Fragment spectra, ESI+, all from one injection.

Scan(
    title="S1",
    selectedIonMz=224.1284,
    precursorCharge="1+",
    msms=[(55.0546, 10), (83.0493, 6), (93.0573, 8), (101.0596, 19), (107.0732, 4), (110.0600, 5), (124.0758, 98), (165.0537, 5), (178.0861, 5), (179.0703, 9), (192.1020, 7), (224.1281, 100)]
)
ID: Ion formula C12H18NO3+; adduct and structure open. (p = 1.00). tR 174 s.
Fragment ions: m/z 55.0546 C4H7+; m/z 83.0493 C5H7O+; m/z 101.0596 C5H9O2+; m/z 110.0600 C6H8NO+; m/z 124.0758 C7H10NO+; m/z 165.0537 C9H9O3+ (loss of C3H9N); m/z 178.0861 C10H12NO2+ (loss of C2H6O); m/z 179.0703 C10H11O3+ (loss of C2H7N); m/z 192.1020 C11H14NO2+ (loss of CH4O); m/z 224.1281 precursor

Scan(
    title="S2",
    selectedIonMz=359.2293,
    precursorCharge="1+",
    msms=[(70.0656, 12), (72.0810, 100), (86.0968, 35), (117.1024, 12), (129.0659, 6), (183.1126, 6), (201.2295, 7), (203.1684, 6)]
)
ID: C16H31N4O5+; most likely C16H30N4O5 as [M+H]+. No structure assigned. (p = 0.96). tR 139 s.
Fragment ions: m/z 70.0656 C4H8N+; m/z 72.0810 C4H10N+; m/z 86.0968 C5H12N+; m/z 117.1024 C5H13N2O+; m/z 129.0659 C5H9N2O2+; m/z 183.1126 C9H15N2O2+

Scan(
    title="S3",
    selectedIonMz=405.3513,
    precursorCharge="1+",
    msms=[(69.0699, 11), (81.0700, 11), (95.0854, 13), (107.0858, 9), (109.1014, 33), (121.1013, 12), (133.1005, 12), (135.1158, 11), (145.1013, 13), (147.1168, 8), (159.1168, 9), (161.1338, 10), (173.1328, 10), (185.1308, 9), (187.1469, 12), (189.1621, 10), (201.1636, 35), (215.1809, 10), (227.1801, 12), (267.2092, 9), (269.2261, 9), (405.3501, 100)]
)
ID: Ion formula C30H45+; adduct and structure open. (p = 0.98). tR 425 s.
Fragment ions: m/z 69.0699 C5H9+; m/z 81.0700 C6H9+; m/z 95.0854 C7H11+; m/z 107.0858 C8H11+; m/z 109.1014 C8H13+; m/z 121.1013 C9H13+; m/z 133.1005 C10H13+; m/z 145.1013 C11H13+; m/z 147.1168 C11H15+; m/z 159.1168 C12H15+; m/z 173.1328 C13H17+; m/z 201.1636 C15H21+; m/z 227.1801 C17H23+; m/z 269.2261 C20H29+; m/z 405.3501 precursor
Possible structures for C30H48O2 [M+H-2H2O]+ (probability): 11% Ganodermadiol, CC(=CCCC(C)C1CCC2(C)C3=CCC4C(C)(CCC(O)C4(C)C)C3=CCC12C)CO; 89% not listed

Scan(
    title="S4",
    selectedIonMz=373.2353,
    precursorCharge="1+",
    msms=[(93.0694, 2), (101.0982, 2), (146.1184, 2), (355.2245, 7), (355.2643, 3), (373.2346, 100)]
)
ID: Ion formula C21H34NaO4+; adduct and structure open. (p = 0.95). tR 230 s.
Fragment ions: m/z 93.0694 C7H9+; m/z 355.2245 C21H32NaO3+ (loss of H2O); m/z 373.2346 precursor
Possible structures for C21H34O4 [M+Na]+ (probability): 24% 5-trans U-46619, CCCCCC(O)C=CC1C2CC(CO2)C1CC=CCCCC(=O)O; 6% CCCCCC(C)(O)C=CC1C(O)CC2OC(=O)CCCC=CCC21; 70% not listed

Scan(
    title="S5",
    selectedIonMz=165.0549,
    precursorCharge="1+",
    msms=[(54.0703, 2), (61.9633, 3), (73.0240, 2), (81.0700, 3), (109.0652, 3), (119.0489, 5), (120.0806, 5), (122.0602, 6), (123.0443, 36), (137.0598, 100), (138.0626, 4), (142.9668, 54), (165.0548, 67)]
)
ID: Ion formula C9H9O3+; adduct and structure open. (p = 0.97). tR 70 s.
Fragment ions: m/z 119.0489 C8H7O+ (loss of CH2O2); m/z 123.0443 C7H7O2+ (loss of C2H2O); m/z 137.0598 C8H9O2+ (loss of CO); m/z 165.0548 precursor

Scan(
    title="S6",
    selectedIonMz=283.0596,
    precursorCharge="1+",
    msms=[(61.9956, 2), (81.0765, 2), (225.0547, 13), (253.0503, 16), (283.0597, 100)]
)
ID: C16H11O5+; most likely C16H10O5 as [M+H]+. No structure assigned. Class: Isoflavonoids. (p = 0.94). tR 269 s.
Fragment ions: m/z 225.0547 C14H9O3+ (loss of C2H2O2); m/z 253.0503 C15H9O4+ (loss of CH2O); m/z 283.0597 precursor
Possible structures for C16H10O5 [M+H]+ (probability): 38% Pseudobaptigenin, O=c1c(-c2ccc3c(c2)OCO3)coc2cc(O)ccc12; 4% Dehydromaackiain, Oc1ccc2c(c1)OCc1c-2oc2cc3c(cc12)OCO3; 3% 3-(1,3-benzodioxol-5-yl)-6-hydroxychromen-2-one, O=c1oc2ccc(O)cc2cc1-c1ccc2c(c1)OCO2; 55% not listed

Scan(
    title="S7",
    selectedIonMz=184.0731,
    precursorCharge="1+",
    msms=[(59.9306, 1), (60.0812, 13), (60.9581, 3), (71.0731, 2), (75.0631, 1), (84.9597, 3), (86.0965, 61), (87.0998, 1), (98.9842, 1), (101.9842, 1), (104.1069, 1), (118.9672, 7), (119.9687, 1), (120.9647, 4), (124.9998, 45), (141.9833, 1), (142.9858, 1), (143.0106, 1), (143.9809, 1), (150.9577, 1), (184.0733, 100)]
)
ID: Ion formula C5H15NO4P+; adduct and structure open. May be an in-source fragment. (p = 1.00). tR 358 s.
Fragment ions: m/z 60.0812 C3H10N+; m/z 86.0965 C5H12N+ (loss of H3PO4); m/z 124.9998 C2H6O4P+ (loss of C3H9N); m/z 184.0733 precursor

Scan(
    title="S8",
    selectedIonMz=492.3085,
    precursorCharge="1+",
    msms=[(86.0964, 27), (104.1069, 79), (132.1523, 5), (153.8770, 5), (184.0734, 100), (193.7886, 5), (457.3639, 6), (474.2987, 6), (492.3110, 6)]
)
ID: Level 3: LPC 16:2 | C24H46NO7P | [M+H]+. Double-bond position and branching are not determined. tR 331 s.
Fragment ions: m/z 86.0964 C5H12N+; m/z 104.1069 C5H14NO+; m/z 184.0734 C5H15NO4P+; m/z 474.2987 C24H45NO6P+ (loss of H2O); m/z 492.3110 precursor

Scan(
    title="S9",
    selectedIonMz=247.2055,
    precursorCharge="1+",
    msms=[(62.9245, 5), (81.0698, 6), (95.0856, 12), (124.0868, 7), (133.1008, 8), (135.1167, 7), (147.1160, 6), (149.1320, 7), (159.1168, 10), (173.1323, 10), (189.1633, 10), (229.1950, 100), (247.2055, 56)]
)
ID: Ion formula C17H27O+; adduct and structure open. (p = 1.00). tR 425 s.
Fragment ions: m/z 81.0698 C6H9+; m/z 95.0856 C7H11+; m/z 133.1008 C10H13+; m/z 135.1167 C10H15+; m/z 147.1160 C11H15+; m/z 149.1320 C11H17+ (loss of C6H10O); m/z 159.1168 C12H15+ (loss of C5H12O); m/z 173.1323 C13H17+ (loss of C4H10O); m/z 189.1633 C14H21+ (loss of C3H6O); m/z 229.1950 C17H25+ (loss of H2O); m/z 247.2055 precursor
Possible structures for C17H26O [M+H]+ (probability): 13% CC(=O)CC1(C)C2CC3(CC=C2C)C(C)CCC13; 3% CCC=CCC=CCC=CCC=CCCC(C)=O (in silico); 84% not listed

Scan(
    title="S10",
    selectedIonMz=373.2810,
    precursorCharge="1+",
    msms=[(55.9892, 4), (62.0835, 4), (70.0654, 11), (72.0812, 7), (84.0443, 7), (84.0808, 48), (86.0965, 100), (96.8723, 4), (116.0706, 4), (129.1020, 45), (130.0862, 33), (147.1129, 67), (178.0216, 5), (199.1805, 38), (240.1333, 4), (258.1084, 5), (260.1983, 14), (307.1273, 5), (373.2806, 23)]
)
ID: [M+H]+, C18H36N4O4, CCC(C)C(N)C(=O)NC(C(=O)NC(CCCCN)C(=O)O)C(C)CC, isoleucylisoleucyllysine [level 2] Stereochemistry is not determined. tR 29 s.
Fragment ions: m/z 70.0654 C4H8N+; m/z 72.0812 C4H10N+; m/z 84.0443 C4H6NO+; m/z 84.0808 C5H10N+; m/z 86.0965 C5H12N+; m/z 116.0706 C5H10NO2+; m/z 129.1020 C6H13N2O+; m/z 130.0862 C6H12NO2+; m/z 147.1129 C6H15N2O2+; m/z 199.1805 C11H23N2O+; m/z 373.2806 precursor

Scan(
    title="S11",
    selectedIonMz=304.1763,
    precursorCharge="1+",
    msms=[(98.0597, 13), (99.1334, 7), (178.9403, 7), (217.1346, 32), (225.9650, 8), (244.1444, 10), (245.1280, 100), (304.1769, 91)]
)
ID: C15H22N5O2+; most likely C15H21N5O2 as [M+H]+. No structure assigned. (p = 0.92). tR 46 s.
Fragment ions: m/z 98.0597 C5H8NO+; m/z 217.1346 C13H17N2O+ (loss of C2H5N3O); m/z 244.1444 C14H18N3O+ (loss of CH4N2O); m/z 245.1280 C14H17N2O2+ (loss of CH5N3); m/z 304.1769 precursor
Possible structures for C15H21N5O2 [M+H]+ (probability): 35% N=C(N)NCCCC1NC(=O)C(Cc2ccccc2)NC1=O; 65% not listed

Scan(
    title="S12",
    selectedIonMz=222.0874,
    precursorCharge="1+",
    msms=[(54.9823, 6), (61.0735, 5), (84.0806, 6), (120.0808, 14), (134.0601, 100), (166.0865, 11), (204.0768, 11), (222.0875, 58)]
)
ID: Ion formula probably C10H12N3O3+. (p = 0.64). tR 53 s.
Fragment ions: m/z 120.0808 C8H10N+; m/z 134.0601 C8H8NO+ (loss of C2H4N2O2); m/z 166.0865 C9H12NO2+ (loss of CN2O); m/z 204.0768 C10H10N3O2+ (loss of H2O); m/z 222.0875 precursor

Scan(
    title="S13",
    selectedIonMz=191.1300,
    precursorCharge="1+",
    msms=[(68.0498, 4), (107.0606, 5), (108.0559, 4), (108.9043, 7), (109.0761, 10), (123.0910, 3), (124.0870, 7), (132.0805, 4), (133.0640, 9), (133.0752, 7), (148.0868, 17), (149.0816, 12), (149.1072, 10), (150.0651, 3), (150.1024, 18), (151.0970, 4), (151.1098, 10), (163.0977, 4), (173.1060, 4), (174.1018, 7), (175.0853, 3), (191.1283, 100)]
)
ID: Ion formula C10H15N4+; adduct and structure open. (p = 0.99). tR 709 s.
Fragment ions: m/z 68.0498 C4H6N+; m/z 107.0606 C6H7N2+ (loss of C4H8N2); m/z 108.0559 C5H6N3+ (loss of C5H9N); m/z 109.0761 C6H9N2+ (loss of C4H6N2); m/z 123.0910 C7H11N2+ (loss of C3H4N2); m/z 124.0870 C6H10N3+ (loss of C4H5N); m/z 132.0805 C9H10N+ (loss of CH5N3); m/z 133.0640 C7H7N3+•; m/z 133.0752 C8H9N2+ (loss of C2H6N2); m/z 148.0868 C8H10N3+ (loss of C2H5N); m/z 149.0816 C7H9N4+ (loss of C3H6); m/z 149.1072 C9H13N2+ (loss of CH2N2); m/z 150.1024 C8H12N3+ (loss of C2H3N); m/z 151.0970 C7H11N4+ (loss of C3H4); m/z 151.1098 C8H13N3+•; m/z 163.0977 C8H11N4+ (loss of C2H4); m/z 174.1018 C10H12N3+ (loss of NH3); m/z 191.1283 precursor

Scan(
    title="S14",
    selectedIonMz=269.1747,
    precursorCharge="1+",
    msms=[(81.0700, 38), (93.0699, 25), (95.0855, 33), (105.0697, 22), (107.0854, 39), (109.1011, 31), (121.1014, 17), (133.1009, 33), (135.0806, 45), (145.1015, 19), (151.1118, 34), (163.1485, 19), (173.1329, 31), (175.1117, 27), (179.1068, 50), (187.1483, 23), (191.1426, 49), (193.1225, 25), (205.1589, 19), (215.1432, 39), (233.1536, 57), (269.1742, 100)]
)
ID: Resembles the [M+H-H2O]+ spectrum of Dihydroartemisinin (CC1CCC2C(C)C(O)OC3OC4(C)CCC1C32OO4, m/z 267.1591); the precursor differs by +H2. Ion formula C15H25O4+. Treat the relationship as a lead only. tR 140 s.
Fragment ions: m/z 81.0700 C6H9+; m/z 93.0699 C7H9+; m/z 95.0855 C7H11+; m/z 105.0697 C8H9+; m/z 107.0854 C8H11+; m/z 109.1011 C8H13+; m/z 121.1014 C9H13+; m/z 133.1009 C10H13+; m/z 135.0806 C9H11O+; m/z 145.1015 C11H13+; m/z 151.1118 C10H15O+; m/z 163.1485 C12H19+; m/z 173.1329 C13H17+ (loss of C2H8O4); m/z 175.1117 C12H15O+ (loss of C3H10O3); m/z 187.1483 C14H19+ (loss of CH6O4); m/z 191.1426 C13H19O+ (loss of C2H6O3); m/z 193.1225 C12H17O2+ (loss of C3H8O2); m/z 205.1589 C14H21O+ (loss of CH2O2 + H2O); m/z 215.1432 C15H19O+ (loss of 3 H2O); m/z 233.1536 C15H21O2+ (loss of 2 H2O); m/z 269.1742 precursor

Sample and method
Species: Rattus
Instrument: Q Exactive
Preparation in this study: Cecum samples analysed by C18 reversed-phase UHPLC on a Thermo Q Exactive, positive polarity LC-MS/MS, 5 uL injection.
Material: cecum
Method: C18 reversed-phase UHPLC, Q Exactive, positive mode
Project: SEED - Rat Cecum
Accession: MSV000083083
